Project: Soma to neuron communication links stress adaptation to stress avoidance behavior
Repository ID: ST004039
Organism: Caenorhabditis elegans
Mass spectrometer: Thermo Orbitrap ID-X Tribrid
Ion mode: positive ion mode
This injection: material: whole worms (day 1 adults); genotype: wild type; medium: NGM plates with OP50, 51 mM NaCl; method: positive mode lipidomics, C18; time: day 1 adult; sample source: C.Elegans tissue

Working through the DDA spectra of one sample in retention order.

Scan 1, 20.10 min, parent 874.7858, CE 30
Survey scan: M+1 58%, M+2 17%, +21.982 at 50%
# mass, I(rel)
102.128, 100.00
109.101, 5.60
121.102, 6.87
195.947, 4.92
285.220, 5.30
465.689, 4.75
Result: Composition C55H104NO6+; not identified further. Class: Glycerolipids. (p = 0.91)

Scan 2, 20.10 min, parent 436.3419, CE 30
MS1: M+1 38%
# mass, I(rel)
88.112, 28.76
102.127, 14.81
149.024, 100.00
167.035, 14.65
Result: Composition C26H46NO4+; not identified further. (p = 0.90)

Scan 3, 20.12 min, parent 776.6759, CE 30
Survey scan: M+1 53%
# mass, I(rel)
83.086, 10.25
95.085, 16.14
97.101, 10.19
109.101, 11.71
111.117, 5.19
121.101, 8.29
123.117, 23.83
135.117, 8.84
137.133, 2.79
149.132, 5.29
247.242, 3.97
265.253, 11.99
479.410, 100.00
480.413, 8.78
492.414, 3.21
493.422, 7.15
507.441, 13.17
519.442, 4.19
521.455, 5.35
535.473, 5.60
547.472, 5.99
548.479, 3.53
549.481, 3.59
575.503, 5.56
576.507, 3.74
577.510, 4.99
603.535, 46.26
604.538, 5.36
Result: Best ion formula, uncertain: C48H90NO6+.

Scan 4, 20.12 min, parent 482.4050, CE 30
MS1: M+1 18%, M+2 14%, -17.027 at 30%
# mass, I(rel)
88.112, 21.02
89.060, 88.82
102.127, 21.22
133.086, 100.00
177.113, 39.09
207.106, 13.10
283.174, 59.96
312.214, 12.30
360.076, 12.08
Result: Composition C25H56NO7+; not identified further. Class: Organooxygen compounds. (p = 0.98)

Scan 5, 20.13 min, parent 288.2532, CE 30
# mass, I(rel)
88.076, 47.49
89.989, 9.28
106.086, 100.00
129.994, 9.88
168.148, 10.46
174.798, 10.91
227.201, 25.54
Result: Lauryl diethanolamide, CCCCCCCCCCCC(=O)N(CCO)CCO or a close isomer (C16H33NO3, [M+H]+). Class: Fatty Acyls. (p = 0.97).
Candidates for C16H33NO3 [M+H]+, with the chance of each: Lauryl diethanolamide, CCCCCCCCCCCC(=O)N(CCO)CCO 16% | something else 84%

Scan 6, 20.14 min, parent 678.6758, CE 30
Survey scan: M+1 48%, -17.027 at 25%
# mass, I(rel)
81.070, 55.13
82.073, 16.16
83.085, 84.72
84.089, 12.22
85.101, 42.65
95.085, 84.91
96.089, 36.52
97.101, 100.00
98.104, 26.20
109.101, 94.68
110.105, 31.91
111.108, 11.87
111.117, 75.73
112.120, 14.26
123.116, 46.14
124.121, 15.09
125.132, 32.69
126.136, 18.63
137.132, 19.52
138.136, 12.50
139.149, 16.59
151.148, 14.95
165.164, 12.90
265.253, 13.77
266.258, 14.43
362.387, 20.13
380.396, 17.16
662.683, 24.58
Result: Likely formula C44H84O3 ([M+NH4]+, ion C44H88NO3+). (p = 0.91)

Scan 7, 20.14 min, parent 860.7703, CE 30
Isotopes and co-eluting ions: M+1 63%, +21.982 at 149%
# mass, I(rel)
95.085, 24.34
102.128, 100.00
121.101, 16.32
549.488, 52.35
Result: Composition C54H102NO6+; not identified further. Class: Glycerolipids. (p = 0.97)

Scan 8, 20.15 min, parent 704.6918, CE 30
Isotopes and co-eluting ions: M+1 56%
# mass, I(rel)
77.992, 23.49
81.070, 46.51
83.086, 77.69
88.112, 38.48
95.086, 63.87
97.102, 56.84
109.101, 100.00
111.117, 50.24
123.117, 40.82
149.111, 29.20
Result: Composition C46H90NO3+; not identified further. (p = 0.96)

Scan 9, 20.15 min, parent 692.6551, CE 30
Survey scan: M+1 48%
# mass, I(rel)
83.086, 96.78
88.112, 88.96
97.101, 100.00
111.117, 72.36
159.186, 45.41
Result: Composition C44H86NO4+; not identified further. (p = 0.92)

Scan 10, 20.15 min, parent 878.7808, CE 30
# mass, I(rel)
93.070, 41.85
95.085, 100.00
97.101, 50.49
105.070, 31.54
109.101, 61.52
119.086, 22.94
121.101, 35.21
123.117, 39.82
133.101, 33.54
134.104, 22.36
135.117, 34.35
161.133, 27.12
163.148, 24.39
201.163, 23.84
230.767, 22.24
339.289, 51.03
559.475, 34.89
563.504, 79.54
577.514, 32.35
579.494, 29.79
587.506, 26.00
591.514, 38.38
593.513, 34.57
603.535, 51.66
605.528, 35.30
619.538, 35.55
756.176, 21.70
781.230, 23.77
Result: Composition C54H104NO7+; not identified further. Class: Glycerolipids. (p = 0.97)

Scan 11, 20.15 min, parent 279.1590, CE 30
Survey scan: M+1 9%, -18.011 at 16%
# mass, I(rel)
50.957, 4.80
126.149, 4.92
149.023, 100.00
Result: Composition C16H23O4+; not identified further. Class: Benzene and substituted derivatives. (p = 0.93).
Candidates for C16H22O4 [M+H]+, with the chance of each: Dibutyl phthalate, CCCCOC(=O)c1ccccc1C(=O)OCCCC 26% | Diisobutyl phthalate, CC(C)COC(=O)c1ccccc1C(=O)OCC(C)C 5% | Octyl hydrogen phthalate, CCCCCCCCOC(=O)c1ccccc1C(=O)O 4% | something else 65%

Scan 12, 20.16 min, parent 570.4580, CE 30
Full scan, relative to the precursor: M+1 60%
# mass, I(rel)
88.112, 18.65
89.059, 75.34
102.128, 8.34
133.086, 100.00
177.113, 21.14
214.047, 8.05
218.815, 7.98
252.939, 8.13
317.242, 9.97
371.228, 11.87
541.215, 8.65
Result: Likely formula C29H60O9 ([M+NH4]+, ion C29H64NO9+). Class: Organooxygen compounds. (p = 0.92).
Candidates for C29H60O9 [M+NH4]+, with the chance of each: CCCCCCCCCCCC(C)OCCOCCOCCOCCOCCOCCOCCOCCO 26% | CCCCCCCCCCCCCOCCOCCOCCOCCOCCOCCOCCOCCO 14% | CCCCCCCCCCC(CC)OCCOCCOCCOCCOCCOCCOCCOCCO (in silico) 4% | CCCCCCC(CCCCCC)OCCOCCOCCOCCOCCOCCOCCOCCO (in silico) 3% | something else 53%
